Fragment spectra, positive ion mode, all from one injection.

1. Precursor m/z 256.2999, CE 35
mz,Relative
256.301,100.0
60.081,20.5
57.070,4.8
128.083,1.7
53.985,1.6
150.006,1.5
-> Ion formula C17H38N+; adduct and structure open. Class: Organonitrogen compounds. Retention 163 s.
Assigned peaks: 256.301: C17H38N+ (precursor) | 60.081: C3H10N+ | 57.070: C4H9+

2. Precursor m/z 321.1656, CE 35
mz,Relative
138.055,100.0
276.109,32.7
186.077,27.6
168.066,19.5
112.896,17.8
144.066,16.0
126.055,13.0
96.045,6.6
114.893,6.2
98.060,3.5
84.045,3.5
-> Ion formula C13H25N2O7+; adduct and structure open. Class: Organooxygen compounds. Retention 175 s.
Assigned peaks: 276.109: C11H18NO7+ loss of C2H7N | 186.077: C8H12NO4+ | 168.066: C8H10NO3+ | 144.066: C6H10NO3+ | 138.055: C7H8NO2+ | 126.055: C6H8NO2+ | 96.045: C5H6NO+

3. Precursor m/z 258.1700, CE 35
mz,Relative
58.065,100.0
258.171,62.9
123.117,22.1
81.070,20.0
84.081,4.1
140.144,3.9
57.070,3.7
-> Ion formula C13H24NO4+; adduct and structure open. Retention 187 s.
Assigned peaks: 258.171: C13H24NO4+ (precursor) | 123.117: C9H15+ | 84.081: C5H10N+ | 81.070: C6H9+ | 58.065: C3H8N+

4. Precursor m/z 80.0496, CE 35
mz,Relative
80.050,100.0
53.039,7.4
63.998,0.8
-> Ion formula C5H6N+; adduct and structure open. May be an in-source fragment. Retention 146 s.
Assigned peaks: 80.050: C5H6N+ (precursor) | 53.039: C4H5+ loss of HCN

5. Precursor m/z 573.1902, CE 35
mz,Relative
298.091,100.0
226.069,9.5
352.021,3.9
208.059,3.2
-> Ion C22H34N2NaO14+, likely [2M+Na]+ of C11H17NO7; structure open. This ion alone may not settle the call. Retention 176 s.
Assigned peaks: 298.091: C11H17NNaO7+ | 226.069: C8H13NNaO5+

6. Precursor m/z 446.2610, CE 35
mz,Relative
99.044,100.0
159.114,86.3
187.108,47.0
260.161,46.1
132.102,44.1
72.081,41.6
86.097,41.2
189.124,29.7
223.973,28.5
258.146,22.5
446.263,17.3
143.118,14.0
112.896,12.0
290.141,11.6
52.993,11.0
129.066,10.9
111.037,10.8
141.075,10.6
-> Ion C19H36N5O7+, likely [M+H]+ of C19H35N5O7; structure open. Retention 189 s.
Assigned peaks: 446.263: C19H36N5O7+ (precursor) | 290.141: C16H20NO4+ | 260.161: C11H22N3O4+ | 258.146: C11H20N3O4+ | 189.124: C8H17N2O3+ | 187.108: C8H15N2O3+ | 159.114: C7H15N2O2+ | 143.118: C7H15N2O+ | 132.102: C6H14NO2+ | 129.066: C5H9N2O2+ | 99.044: C5H7O2+ | 86.097: C5H12N+ | 72.081: C4H10N+

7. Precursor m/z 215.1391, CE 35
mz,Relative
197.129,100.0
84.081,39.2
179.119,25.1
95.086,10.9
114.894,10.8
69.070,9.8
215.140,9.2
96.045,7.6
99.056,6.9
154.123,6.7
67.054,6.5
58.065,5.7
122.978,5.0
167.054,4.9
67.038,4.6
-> [M+H]+ of C10H18N2O3. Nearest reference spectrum Dethiobiotin, CC1NC(=O)NC1CCCCCC(=O)O; the fit is partial, so an isomer is as likely. Belongs to Lipids and lipid-like molecules > Fatty Acyls. Retention 158 s.
Assigned peaks: 215.140: C10H19N2O3+ (precursor) | 197.129: C10H17N2O2+ loss of H2O | 179.119: C10H15N2O+ loss of 2 H2O | 154.123: C9H16NO+ loss of CH3NO2 | 99.056: C4H7N2O+ | 95.086: C7H11+ | 69.070: C5H9+ | 67.054: C5H7+

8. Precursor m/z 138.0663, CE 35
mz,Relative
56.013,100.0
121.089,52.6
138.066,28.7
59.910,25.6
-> Ion formula C6H8N3O+; adduct and structure open. Retention 94 s.
Assigned peaks: 138.066: C6H8N3O+ (precursor) | 56.013: C2H2NO+ loss of C4H6N2

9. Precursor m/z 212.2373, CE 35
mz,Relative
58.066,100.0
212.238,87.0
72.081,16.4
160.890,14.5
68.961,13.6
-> Ion formula C14H30N+; adduct and structure open. Retention 147 s.
Possible structures for C14H29N [M+H]+ (probability): 1-dodecylaziridine, CCCCCCCCCCCCN1CC1: 0.23 | something else: 0.77
Assigned peaks: 212.238: C14H30N+ (precursor) | 72.081: C4H10N+ | 58.066: C3H8N+

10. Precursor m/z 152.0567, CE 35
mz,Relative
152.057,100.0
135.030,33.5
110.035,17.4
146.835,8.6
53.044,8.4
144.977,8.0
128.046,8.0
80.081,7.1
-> Ion formula C5H6N5O+; adduct and structure open. Retention 155 s.
Assigned peaks: 152.057: C5H6N5O+ (precursor) | 135.030: C5H3N4O+ loss of NH3 | 110.035: C4H4N3O+ loss of CH2N2

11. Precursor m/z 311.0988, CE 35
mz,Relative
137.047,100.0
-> Ion C12H15N4O6+, likely [M+H]+ of C12H14N4O6; structure open. Class: Purine nucleosides. Retention 116 s.
Possible structures for C12H14N4O6 [M+H]+ (probability): CC(=O)OCC1OC(n2cnc3c(=O)[nH]cnc32)C(O)C1O: 0.28 | something else: 0.72
Assigned peaks: 137.047: C5H5N4O+

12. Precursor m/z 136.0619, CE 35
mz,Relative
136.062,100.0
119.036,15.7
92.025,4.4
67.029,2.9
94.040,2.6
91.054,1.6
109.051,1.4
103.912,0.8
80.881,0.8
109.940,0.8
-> Ion formula C5H6N5+; adduct and structure open. Class: Imidazopyrimidines. Retention 149 s.
Assigned peaks: 136.062: C5H6N5+ (precursor) | 119.036: C5H3N4+ loss of NH3 | 109.051: C4H5N4+ loss of HCN | 94.040: C4H4N3+ loss of CH2N2 | 92.025: C4H2N3+ loss of CH4N2 | 67.029: C3H3N2+ loss of C2H3N3

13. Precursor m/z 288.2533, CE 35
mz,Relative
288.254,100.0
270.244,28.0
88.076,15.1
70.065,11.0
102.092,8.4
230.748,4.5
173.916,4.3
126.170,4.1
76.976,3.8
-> Ion formula C16H34NO3+; adduct and structure open. Retention 124 s.
Assigned peaks: 288.254: C16H34NO3+ (precursor) | 270.244: C16H32NO2+ loss of H2O | 102.092: C5H12NO+ | 88.076: C4H10NO+ | 70.065: C4H8N+

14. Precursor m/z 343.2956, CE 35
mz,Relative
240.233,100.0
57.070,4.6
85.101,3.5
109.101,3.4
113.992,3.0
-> [M]+ of Lauramidopropyl betaine (C19H39N2O3); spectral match. CCCCCCCCCCCC(=O)NCCC[N+](C)(C)CC(=O)O Branching and double-bond position are not determined by this spectrum. (Organic acids and derivatives > Carboxylic acids and derivatives). Retention 87 s.
Assigned peaks: 240.233: C15H30NO+ | 109.101: C8H13+ | 85.101: C6H13+ | 57.070: C4H9+

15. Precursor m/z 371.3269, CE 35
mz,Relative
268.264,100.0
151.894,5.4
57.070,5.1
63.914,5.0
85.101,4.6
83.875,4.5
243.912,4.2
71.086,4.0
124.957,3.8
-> Ion formula C21H43N2O3+; adduct and structure open. Retention 87 s.
Assigned peaks: 268.264: C17H34NO+ | 85.101: C6H13+ | 57.070: C4H9+

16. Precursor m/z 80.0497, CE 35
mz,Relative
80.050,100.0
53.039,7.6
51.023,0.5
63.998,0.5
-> Ion formula C5H6N+; adduct and structure open. May be an in-source fragment. Retention 188 s.
Assigned peaks: 80.050: C5H6N+ (precursor) | 53.039: C4H5+ loss of HCN | 51.023: C4H3+ loss of CH3N

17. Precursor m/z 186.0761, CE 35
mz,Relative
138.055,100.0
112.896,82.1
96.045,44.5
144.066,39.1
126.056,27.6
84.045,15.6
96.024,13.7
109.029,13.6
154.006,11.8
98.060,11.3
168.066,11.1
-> Ion formula C8H12NO4+; adduct and structure open. Retention 176 s.
Possible structures (probability): N-acetylglucosamine, CC(=O)NC1C(O)OC(CO)C(O)C1O as [M+H-2H2O]+: 0.30 | N-Acetyl-D-Mannosamine, CC(=O)NC(C=O)C(O)C(O)C(O)CO as [M+H-2H2O]+: 0.13 | CC(=O)NC1C2OCC(O2)C(O)C1O as [M+H-H2O]+: 0.09 | 2-Acetamidoglucal, CC(=O)NC1=COC(CO)C(O)C1O as [M+H-H2O]+: 0.08 | CC(=O)NC1=CC(O)C(CO)OC1O as [M+H-H2O]+: 0.06 | something else: 0.34
Assigned peaks: 168.066: C8H10NO3+ loss of H2O | 144.066: C6H10NO3+ loss of C2H2O | 138.055: C7H8NO2+ loss of CH4O2 | 126.056: C6H8NO2+ loss of C2H4O2 | 109.029: C6H5O2+ loss of C2H7NO2 | 98.060: C5H8NO+ loss of C3H4O3 | 96.045: C5H6NO+ loss of C3H6O3 | 84.045: C4H6NO+

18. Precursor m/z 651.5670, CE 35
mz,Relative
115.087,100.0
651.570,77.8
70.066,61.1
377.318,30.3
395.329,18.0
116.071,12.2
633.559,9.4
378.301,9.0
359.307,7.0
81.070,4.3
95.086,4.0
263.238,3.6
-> Ion C39H75N2O5+, likely [M+H]+ of C39H74N2O5; structure open. Class: Carboxylic acids and derivatives. Retention 83 s.
Possible structures for C39H74N2O5 [M+H]+ (probability): CCCCCCC=CCCCCCCCC(CC(=O)NC(CCCN)C(=O)O)OC(=O)CCCCCCCCCCCCCCC (in silico): 0.13 | CCCCCCCCC=CC(CCCCCCC(=O)NC(CCCN)C(=O)O)OC(=O)CCCCCCCCCCCCCCC: 0.06 | something else: 0.81
Assigned peaks: 651.570: C39H75N2O5+ (precursor) | 633.559: C39H73N2O4+ loss of H2O | 395.329: C23H43N2O3+ | 378.301: C23H40NO3+ | 377.318: C23H41N2O2+ | 116.071: C5H10NO2+ | 115.087: C5H11N2O+ | 95.086: C7H11+ | 81.070: C6H9+ | 70.066: C4H8N+

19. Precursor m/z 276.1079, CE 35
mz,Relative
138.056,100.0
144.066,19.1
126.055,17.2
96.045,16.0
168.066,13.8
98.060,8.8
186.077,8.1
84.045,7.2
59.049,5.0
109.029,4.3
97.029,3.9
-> Ion formula C11H18NO7+; adduct and structure open. Class: Organooxygen compounds. Retention 178 s.
Assigned peaks: 186.077: C8H12NO4+ loss of C3H6O3 | 168.066: C8H10NO3+ | 144.066: C6H10NO3+ | 138.056: C7H8NO2+ | 126.055: C6H8NO2+ | 109.029: C6H5O2+ | 98.060: C5H8NO+ | 96.045: C5H6NO+ | 84.045: C4H6NO+ | 59.049: C3H7O+

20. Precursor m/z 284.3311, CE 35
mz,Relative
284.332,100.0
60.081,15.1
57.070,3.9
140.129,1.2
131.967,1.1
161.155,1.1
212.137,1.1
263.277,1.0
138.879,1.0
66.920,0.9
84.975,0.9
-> Ion formula C19H42N+; adduct and structure open. Class: Organonitrogen compounds. Retention 153 s.
Assigned peaks: 284.332: C19H42N+ (precursor) | 60.081: C3H10N+ | 57.070: C4H9+

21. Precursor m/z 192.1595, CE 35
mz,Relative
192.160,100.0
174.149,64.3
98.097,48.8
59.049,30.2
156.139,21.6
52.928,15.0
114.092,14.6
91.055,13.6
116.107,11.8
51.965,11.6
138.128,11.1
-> Formula C9H21NO3, ion [M+H]+. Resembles Triisopropanolamine (CC(O)CN(CC(C)O)CC(C)O) but not peak for peak; possibly an isomer. Retention 101 s.
Assigned peaks: 192.160: C9H22NO3+ (precursor) | 174.149: C9H20NO2+ loss of H2O | 156.139: C9H18NO+ loss of 2 H2O | 138.128: C9H16N+ loss of 3 H2O | 116.107: C6H14NO+ loss of C3H8O2 | 114.092: C6H12NO+ loss of C3H10O2 | 98.097: C6H12N+ loss of C3H10O3 | 59.049: C3H7O+

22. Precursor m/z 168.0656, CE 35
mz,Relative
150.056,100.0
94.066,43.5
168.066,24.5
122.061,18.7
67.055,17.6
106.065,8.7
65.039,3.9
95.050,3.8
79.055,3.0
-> Ion C8H10NO3+, likely [M+H]+ of C8H9NO3; structure open. Class: Pyridines and derivatives. Retention 111 s.
Possible structures for C8H9NO3 [M+H]+ (probability): Pyridoxal, Cc1ncc(CO)c(C=O)c1O: 0.15 | something else: 0.85
Assigned peaks: 168.066: C8H10NO3+ (precursor) | 150.056: C8H8NO2+ loss of H2O | 122.061: C7H8NO+ loss of CH2O2 | 106.065: C7H8N+ loss of CH2O3 | 94.066: C6H8N+ loss of C2H2O3 | 67.055: C5H7+

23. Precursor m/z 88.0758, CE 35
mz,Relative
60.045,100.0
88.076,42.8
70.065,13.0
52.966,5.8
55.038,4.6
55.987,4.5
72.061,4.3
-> Ion C4H10NO+, likely [M+H]+ of C4H9NO; structure open. Retention 186 s.
Assigned peaks: 88.076: C4H10NO+ (precursor) | 70.065: C4H8N+ loss of H2O | 60.045: C2H6NO+ loss of C2H4

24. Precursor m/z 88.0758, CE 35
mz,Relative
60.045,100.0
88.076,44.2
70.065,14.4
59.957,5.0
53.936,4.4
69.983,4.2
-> Ion formula C4H10NO+; adduct and structure open. May be an in-source fragment. Retention 138 s.
Assigned peaks: 88.076: C4H10NO+ (precursor) | 70.065: C4H8N+ loss of H2O | 60.045: C2H6NO+ loss of C2H4

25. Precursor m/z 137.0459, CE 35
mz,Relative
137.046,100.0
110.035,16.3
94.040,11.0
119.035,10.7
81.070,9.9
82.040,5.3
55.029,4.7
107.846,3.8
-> Ion formula C5H5N4O+; adduct and structure open. Class: Imidazopyrimidines. Retention 111 s.
Assigned peaks: 137.046: C5H5N4O+ (precursor) | 119.035: C5H3N4+ loss of H2O | 110.035: C4H4N3O+ loss of HCN | 94.040: C4H4N3+ loss of HNCO | 82.040: C3H4N3+ loss of C2HNO | 55.029: C2H3N2+ loss of C3H2N2O

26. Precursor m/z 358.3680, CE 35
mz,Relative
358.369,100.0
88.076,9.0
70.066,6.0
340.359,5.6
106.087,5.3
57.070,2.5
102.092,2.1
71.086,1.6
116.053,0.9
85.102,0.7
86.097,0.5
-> Ion formula C22H48NO2+; adduct and structure open. Retention 85 s.
Assigned peaks: 358.369: C22H48NO2+ (precursor) | 340.359: C22H46NO+ loss of H2O | 85.102: C6H13+ | 71.086: C5H11+ | 57.070: C4H9+

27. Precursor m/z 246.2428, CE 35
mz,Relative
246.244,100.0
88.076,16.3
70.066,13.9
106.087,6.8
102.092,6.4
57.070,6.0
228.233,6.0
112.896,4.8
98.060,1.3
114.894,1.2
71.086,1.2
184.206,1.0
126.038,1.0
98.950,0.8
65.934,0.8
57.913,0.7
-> Ion formula C14H32NO2+; adduct and structure open. Retention 87 s.
Assigned peaks: 246.244: C14H32NO2+ (precursor) | 228.233: C14H30NO+ loss of H2O | 184.206: C12H26N+ loss of C2H6O2 | 71.086: C5H11+ | 57.070: C4H9+

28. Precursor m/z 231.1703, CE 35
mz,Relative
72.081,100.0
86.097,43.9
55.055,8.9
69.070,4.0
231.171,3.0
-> Ion C11H23N2O3+, likely [M+H]+ of C11H22N2O3; structure open. Class: Carboxylic acids and derivatives. Retention 137 s.
Possible structures for C11H22N2O3 [M+H]+ (probability): Valylleucine, CC(C)CC(NC(=O)C(N)C(C)C)C(=O)O: 0.15 | ValylIsoleucine, CCC(C)C(NC(=O)C(N)C(C)C)C(=O)O: 0.09 | something else: 0.76
Assigned peaks: 231.171: C11H23N2O3+ (precursor) | 86.097: C5H12N+ | 72.081: C4H10N+ | 69.070: C5H9+ | 55.055: C4H7+

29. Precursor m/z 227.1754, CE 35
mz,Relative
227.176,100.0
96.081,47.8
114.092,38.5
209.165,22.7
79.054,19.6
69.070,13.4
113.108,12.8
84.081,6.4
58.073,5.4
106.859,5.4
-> Ion formula C12H23N2O2+; adduct and structure open. Retention 93 s.
Assigned peaks: 227.176: C12H23N2O2+ (precursor) | 209.165: C12H21N2O+ loss of H2O | 114.092: C6H12NO+ | 113.108: C6H13N2+ | 96.081: C6H10N+ | 84.081: C5H10N+ | 79.054: C6H7+ | 69.070: C5H9+

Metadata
Sample origin: Vibrio cholerae
Mass spectrometer: Thermo Fusion Orbitrap
Strain: N16961 background
Genotype: wild type
Material: bacterial cells
Method: hilic pos
This injection: sample source: Bacterial origin
Dataset: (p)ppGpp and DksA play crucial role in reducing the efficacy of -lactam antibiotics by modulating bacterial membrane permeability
